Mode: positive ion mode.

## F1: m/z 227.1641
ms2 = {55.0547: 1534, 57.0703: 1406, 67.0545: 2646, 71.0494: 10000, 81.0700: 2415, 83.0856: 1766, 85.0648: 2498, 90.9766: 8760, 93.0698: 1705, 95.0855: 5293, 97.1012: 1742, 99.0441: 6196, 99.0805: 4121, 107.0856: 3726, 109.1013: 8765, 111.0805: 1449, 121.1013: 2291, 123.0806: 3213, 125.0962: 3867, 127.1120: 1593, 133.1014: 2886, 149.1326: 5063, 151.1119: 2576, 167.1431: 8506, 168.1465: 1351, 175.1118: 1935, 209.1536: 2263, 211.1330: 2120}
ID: The ion is C13H23O3+. Confidence 1.00. Eluted at 3.9 min.
Fragment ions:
211.1330: C12H19O3+
209.1536: C13H21O2+
175.1118: C12H15O+
167.1431: C11H19O+
151.1119: C10H15O+
149.1326: C11H17+
133.1014: C10H13+
127.1120: C8H15O+
125.0962: C8H13O+
123.0806: C8H11O+
121.1013: C9H13+
111.0805: C7H11O+
109.1013: C8H13+
107.0856: C8H11+
99.0805: C6H11O+
99.0441: C5H7O2+
97.1012: C7H13+
95.0855: C7H11+
93.0698: C7H9+
85.0648: C5H9O+
83.0856: C6H11+
81.0700: C6H9+
71.0494: C4H7O+
67.0545: C5H7+
57.0703: C4H9+
55.0547: C4H7+

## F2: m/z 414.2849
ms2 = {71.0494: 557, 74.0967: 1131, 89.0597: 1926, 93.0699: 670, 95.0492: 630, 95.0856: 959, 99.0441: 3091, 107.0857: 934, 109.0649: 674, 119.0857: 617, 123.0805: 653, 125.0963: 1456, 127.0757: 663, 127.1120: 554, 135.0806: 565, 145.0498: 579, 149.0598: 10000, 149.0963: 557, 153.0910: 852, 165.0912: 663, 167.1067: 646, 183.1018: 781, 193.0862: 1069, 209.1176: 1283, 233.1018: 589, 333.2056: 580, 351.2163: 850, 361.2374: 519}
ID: Tentative composition C22H40NO6+. Confidence 0.62. Eluted at 3.7 min.
Fragment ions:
361.2374: C22H33O4+
351.2163: C20H31O5+
333.2056: C20H29O4+
233.1018: C10H17O6+
209.1176: C12H17O3+
193.0862: C11H13O3+
183.1018: C10H15O3+
167.1067: C10H15O2+
165.0912: C10H13O2+
153.0910: C9H13O2+
149.0963: C10H13O+
149.0598: C9H9O2+
145.0498: C6H9O4+
135.0806: C9H11O+
127.1120: C8H15O+
127.0757: C7H11O2+
125.0963: C8H13O+
123.0805: C8H11O+
119.0857: C9H11+
109.0649: C7H9O+
107.0857: C8H11+
99.0441: C5H7O2+
95.0856: C7H11+
95.0492: C6H7O+
93.0699: C7H9+
71.0494: C4H7O+

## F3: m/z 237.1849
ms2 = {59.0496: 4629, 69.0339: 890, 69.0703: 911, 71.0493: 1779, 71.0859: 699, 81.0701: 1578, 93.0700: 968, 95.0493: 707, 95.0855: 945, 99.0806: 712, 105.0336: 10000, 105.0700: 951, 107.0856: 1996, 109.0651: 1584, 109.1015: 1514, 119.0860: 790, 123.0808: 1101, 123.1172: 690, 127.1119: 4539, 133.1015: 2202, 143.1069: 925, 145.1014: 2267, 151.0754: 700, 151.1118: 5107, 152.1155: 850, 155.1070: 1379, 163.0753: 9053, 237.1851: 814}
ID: C15H25O2+; most likely C15H24O2 as [M+H]+. No structure assigned. Confidence 0.94. Eluted at 4.3 min.
Fragment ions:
237.1851: C15H25O2+ precursor
155.1070: C9H15O2+
151.1118: C10H15O+
151.0754: C9H11O2+
143.1069: C8H15O2+
133.1015: C10H13+
127.1119: C8H15O+
123.1172: C9H15+
123.0808: C8H11O+
119.0860: C9H11+
109.1015: C8H13+
109.0651: C7H9O+
107.0856: C8H11+
105.0700: C8H9+
105.0336: C7H5O+
99.0806: C6H11O+
95.0855: C7H11+
95.0493: C6H7O+
93.0700: C7H9+
81.0701: C6H9+
71.0859: C5H11+
71.0493: C4H7O+
69.0703: C5H9+
69.0339: C4H5O+
59.0496: C3H7O+

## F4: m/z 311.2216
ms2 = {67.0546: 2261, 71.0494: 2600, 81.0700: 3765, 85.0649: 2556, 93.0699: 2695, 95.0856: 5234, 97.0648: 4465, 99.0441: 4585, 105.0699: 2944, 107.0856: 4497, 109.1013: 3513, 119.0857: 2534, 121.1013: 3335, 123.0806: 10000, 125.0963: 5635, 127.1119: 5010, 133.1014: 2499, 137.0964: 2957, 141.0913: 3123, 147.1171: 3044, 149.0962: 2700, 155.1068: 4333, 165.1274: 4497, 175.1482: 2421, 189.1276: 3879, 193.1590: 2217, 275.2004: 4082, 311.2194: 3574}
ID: The ion is C18H31O4+. Confidence 1.00. Eluted at 4.0 min.
Fragment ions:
311.2194: C18H31O4+ precursor
275.2004: C18H27O2+
193.1590: C13H21O+
175.1482: C13H19+
165.1274: C11H17O+
155.1068: C9H15O2+
149.0962: C10H13O+
147.1171: C11H15+
141.0913: C8H13O2+
137.0964: C9H13O+
133.1014: C10H13+
127.1119: C8H15O+
125.0963: C8H13O+
123.0806: C8H11O+
121.1013: C9H13+
119.0857: C9H11+
109.1013: C8H13+
107.0856: C8H11+
105.0699: C8H9+
99.0441: C5H7O2+
97.0648: C6H9O+
95.0856: C7H11+
93.0699: C7H9+
85.0649: C5H9O+
81.0700: C6H9+
71.0494: C4H7O+
67.0546: C5H7+

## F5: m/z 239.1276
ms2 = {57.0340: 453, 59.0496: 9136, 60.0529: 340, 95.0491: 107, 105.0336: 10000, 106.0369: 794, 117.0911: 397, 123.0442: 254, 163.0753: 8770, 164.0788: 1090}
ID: C13H19O4+; most likely C13H18O4 as [M+H]+. No structure assigned. Class: Benzene and substituted derivatives. Confidence 0.99. Eluted at 3.9 min.
Candidates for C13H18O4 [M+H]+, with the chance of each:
1-(1-hydroxypropan-2-yloxy)propan-2-yl benzoate, CC(CO)OCC(C)OC(=O)c1ccccc1 5%
3-(3-hydroxypropoxy)propyl benzoate, O=C(OCCCOCCCO)c1ccccc1 4%
1-(2-hydroxypropoxy)propan-2-yl benzoate, CC(O)COCC(C)OC(=O)c1ccccc1 3%
not listed 88%
Fragment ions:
163.0753: C10H11O2+
105.0336: C7H5O+
59.0496: C3H7O+
57.0340: C3H5O+

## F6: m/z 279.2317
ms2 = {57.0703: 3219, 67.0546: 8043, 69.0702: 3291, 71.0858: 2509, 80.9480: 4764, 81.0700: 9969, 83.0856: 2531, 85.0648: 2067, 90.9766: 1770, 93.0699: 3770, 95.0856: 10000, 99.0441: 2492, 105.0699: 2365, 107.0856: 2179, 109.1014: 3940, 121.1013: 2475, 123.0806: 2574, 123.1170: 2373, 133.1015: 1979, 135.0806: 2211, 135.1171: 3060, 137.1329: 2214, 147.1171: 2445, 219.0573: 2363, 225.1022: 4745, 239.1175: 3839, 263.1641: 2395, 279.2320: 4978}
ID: The ion is C18H31O2+. Class: Fatty Acyls. Confidence 1.00. Eluted at 4.5 min.
Fragment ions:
279.2320: C18H31O2+ precursor
147.1171: C11H15+
137.1329: C10H17+
135.1171: C10H15+
135.0806: C9H11O+
133.1015: C10H13+
123.1170: C9H15+
123.0806: C8H11O+
121.1013: C9H13+
109.1014: C8H13+
107.0856: C8H11+
105.0699: C8H9+
99.0441: C5H7O2+
95.0856: C7H11+
93.0699: C7H9+
85.0648: C5H9O+
83.0856: C6H11+
81.0700: C6H9+
71.0858: C5H11+
69.0702: C5H9+
67.0546: C5H7+
57.0703: C4H9+

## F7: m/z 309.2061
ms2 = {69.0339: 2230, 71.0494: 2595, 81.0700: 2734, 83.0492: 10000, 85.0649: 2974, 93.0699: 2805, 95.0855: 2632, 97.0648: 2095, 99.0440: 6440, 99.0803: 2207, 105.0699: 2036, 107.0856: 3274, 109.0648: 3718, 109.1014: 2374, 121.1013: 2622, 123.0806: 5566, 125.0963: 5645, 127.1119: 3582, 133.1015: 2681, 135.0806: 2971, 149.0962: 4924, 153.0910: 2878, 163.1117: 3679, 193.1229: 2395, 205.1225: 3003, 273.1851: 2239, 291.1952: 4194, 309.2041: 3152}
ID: The ion is C18H29O4+. Confidence 1.00. Eluted at 3.6 min.
Fragment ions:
309.2041: C18H29O4+ precursor
291.1952: C18H27O3+
273.1851: C18H25O2+
205.1225: C13H17O2+
193.1229: C12H17O2+
163.1117: C11H15O+
153.0910: C9H13O2+
149.0962: C10H13O+
135.0806: C9H11O+
133.1015: C10H13+
127.1119: C8H15O+
125.0963: C8H13O+
123.0806: C8H11O+
121.1013: C9H13+
109.1014: C8H13+
109.0648: C7H9O+
107.0856: C8H11+
105.0699: C8H9+
99.0803: C6H11O+
99.0440: C5H7O2+
97.0648: C6H9O+
95.0855: C7H11+
93.0699: C7H9+
85.0649: C5H9O+
83.0492: C5H7O+
81.0700: C6H9+
71.0494: C4H7O+
69.0339: C4H5O+

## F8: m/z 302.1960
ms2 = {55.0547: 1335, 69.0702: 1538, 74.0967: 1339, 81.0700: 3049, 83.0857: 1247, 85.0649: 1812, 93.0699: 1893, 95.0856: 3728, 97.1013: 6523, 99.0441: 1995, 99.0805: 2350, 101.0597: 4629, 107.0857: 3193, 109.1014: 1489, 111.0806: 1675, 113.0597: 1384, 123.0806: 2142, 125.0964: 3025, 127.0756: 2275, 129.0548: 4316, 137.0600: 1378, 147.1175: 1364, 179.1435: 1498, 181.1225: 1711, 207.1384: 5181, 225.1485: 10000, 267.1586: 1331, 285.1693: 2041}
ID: The ion is C15H28NO5+. Confidence 0.99. Eluted at 4.2 min.
Fragment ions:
285.1693: C15H25O5+
267.1586: C15H23O4+
225.1485: C13H21O3+
207.1384: C13H19O2+
181.1225: C11H17O2+
179.1435: C12H19O+
147.1175: C11H15+
137.0600: C8H9O2+
129.0548: C6H9O3+
127.0756: C7H11O2+
125.0964: C8H13O+
123.0806: C8H11O+
113.0597: C6H9O2+
111.0806: C7H11O+
109.1014: C8H13+
107.0857: C8H11+
101.0597: C5H9O2+
99.0805: C6H11O+
99.0441: C5H7O2+
97.1013: C7H13+
95.0856: C7H11+
93.0699: C7H9+
85.0649: C5H9O+
83.0857: C6H11+
81.0700: C6H9+
69.0702: C5H9+
55.0547: C4H7+

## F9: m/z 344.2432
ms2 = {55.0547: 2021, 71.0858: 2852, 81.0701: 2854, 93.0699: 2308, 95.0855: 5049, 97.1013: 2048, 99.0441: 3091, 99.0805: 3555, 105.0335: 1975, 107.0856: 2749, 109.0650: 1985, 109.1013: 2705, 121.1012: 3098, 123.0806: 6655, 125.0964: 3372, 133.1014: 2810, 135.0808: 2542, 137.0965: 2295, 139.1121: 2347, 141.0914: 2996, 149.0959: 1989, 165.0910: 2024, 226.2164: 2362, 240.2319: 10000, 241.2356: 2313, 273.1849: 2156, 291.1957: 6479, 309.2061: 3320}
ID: The ion is C18H34NO5+. Confidence 0.98. Eluted at 4.3 min.
Fragment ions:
309.2061: C18H29O4+
291.1957: C18H27O3+
273.1849: C18H25O2+
240.2319: C15H30NO+
226.2164: C14H28NO+
165.0910: C10H13O2+
149.0959: C10H13O+
141.0914: C8H13O2+
139.1121: C9H15O+
137.0965: C9H13O+
135.0808: C9H11O+
133.1014: C10H13+
125.0964: C8H13O+
123.0806: C8H11O+
121.1012: C9H13+
109.1013: C8H13+
109.0650: C7H9O+
107.0856: C8H11+
105.0335: C7H5O+
99.0805: C6H11O+
99.0441: C5H7O2+
97.1013: C7H13+
95.0855: C7H11+
93.0699: C7H9+
81.0701: C6H9+
71.0858: C5H11+
55.0547: C4H7+

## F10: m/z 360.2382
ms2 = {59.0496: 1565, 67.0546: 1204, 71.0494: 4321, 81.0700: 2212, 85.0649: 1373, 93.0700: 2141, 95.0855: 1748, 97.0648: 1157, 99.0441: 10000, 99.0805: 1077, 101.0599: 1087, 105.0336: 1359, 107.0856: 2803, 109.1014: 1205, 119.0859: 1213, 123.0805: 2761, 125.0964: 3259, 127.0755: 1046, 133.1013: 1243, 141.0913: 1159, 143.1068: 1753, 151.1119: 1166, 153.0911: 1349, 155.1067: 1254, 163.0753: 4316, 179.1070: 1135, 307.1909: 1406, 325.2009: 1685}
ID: C18H34NO6+; most likely C18H30O6 as [M+NH4]+. No structure assigned. Confidence 0.96. Eluted at 3.9 min.
Fragment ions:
325.2009: C18H29O5+
307.1909: C18H27O4+
179.1070: C11H15O2+
163.0753: C10H11O2+
155.1067: C9H15O2+
153.0911: C9H13O2+
151.1119: C10H15O+
143.1068: C8H15O2+
141.0913: C8H13O2+
133.1013: C10H13+
127.0755: C7H11O2+
125.0964: C8H13O+
123.0805: C8H11O+
119.0859: C9H11+
109.1014: C8H13+
107.0856: C8H11+
105.0336: C7H5O+
101.0599: C5H9O2+
99.0805: C6H11O+
99.0441: C5H7O2+
97.0648: C6H9O+
95.0855: C7H11+
93.0700: C7H9+
85.0649: C5H9O+
81.0700: C6H9+
71.0494: C4H7O+
67.0546: C5H7+
59.0496: C3H7O+

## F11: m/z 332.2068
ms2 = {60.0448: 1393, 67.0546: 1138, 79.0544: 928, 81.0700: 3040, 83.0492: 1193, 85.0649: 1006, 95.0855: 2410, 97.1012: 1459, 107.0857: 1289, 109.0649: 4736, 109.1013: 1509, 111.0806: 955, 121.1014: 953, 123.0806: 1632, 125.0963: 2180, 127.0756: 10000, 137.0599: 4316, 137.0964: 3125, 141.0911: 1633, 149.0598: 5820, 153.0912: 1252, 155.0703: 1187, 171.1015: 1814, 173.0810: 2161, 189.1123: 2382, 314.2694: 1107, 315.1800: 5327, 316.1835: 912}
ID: The ion is C16H30NO6+. Confidence 0.98. Eluted at 3.9 min.
Fragment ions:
315.1800: C16H27O6+
189.1123: C9H17O4+
173.0810: C8H13O4+
171.1015: C9H15O3+
155.0703: C8H11O3+
153.0912: C9H13O2+
149.0598: C9H9O2+
141.0911: C8H13O2+
137.0964: C9H13O+
137.0599: C8H9O2+
127.0756: C7H11O2+
125.0963: C8H13O+
123.0806: C8H11O+
121.1014: C9H13+
111.0806: C7H11O+
109.1013: C8H13+
109.0649: C7H9O+
107.0857: C8H11+
97.1012: C7H13+
95.0855: C7H11+
85.0649: C5H9O+
83.0492: C5H7O+
81.0700: C6H9+
79.0544: C6H7+
67.0546: C5H7+

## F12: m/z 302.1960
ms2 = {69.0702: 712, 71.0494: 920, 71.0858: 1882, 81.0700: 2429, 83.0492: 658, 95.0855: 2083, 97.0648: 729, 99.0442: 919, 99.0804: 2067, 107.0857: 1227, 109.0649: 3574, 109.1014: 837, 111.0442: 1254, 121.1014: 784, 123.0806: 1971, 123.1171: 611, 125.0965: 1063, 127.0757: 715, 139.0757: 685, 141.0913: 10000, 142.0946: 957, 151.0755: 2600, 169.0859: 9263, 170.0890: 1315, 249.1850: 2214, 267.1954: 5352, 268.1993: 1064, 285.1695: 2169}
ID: C15H28NO5+; most likely C15H24O5 as [M+NH4]+. No structure assigned. Confidence 0.93. Eluted at 4.5 min.
Fragment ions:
285.1695: C15H25O5+
169.0859: C9H13O3+
151.0755: C9H11O2+
141.0913: C8H13O2+
139.0757: C8H11O2+
127.0757: C7H11O2+
125.0965: C8H13O+
123.1171: C9H15+
123.0806: C8H11O+
121.1014: C9H13+
111.0442: C6H7O2+
109.1014: C8H13+
109.0649: C7H9O+
107.0857: C8H11+
99.0804: C6H11O+
99.0442: C5H7O2+
97.0648: C6H9O+
95.0855: C7H11+
83.0492: C5H7O+
81.0700: C6H9+
71.0858: C5H11+
71.0494: C4H7O+
69.0702: C5H9+

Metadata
Organism: Homo sapiens
Mass spectrometer: Q Exactive
Study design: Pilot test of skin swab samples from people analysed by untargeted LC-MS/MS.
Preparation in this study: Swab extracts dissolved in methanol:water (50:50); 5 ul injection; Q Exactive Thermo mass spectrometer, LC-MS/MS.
Extract: methanol:water (50:50)
Method: Q Exactive, LC-MS/MS
Material: skin swab
Dataset: CMI Loreal pilot swab samples test
Keywords: skin
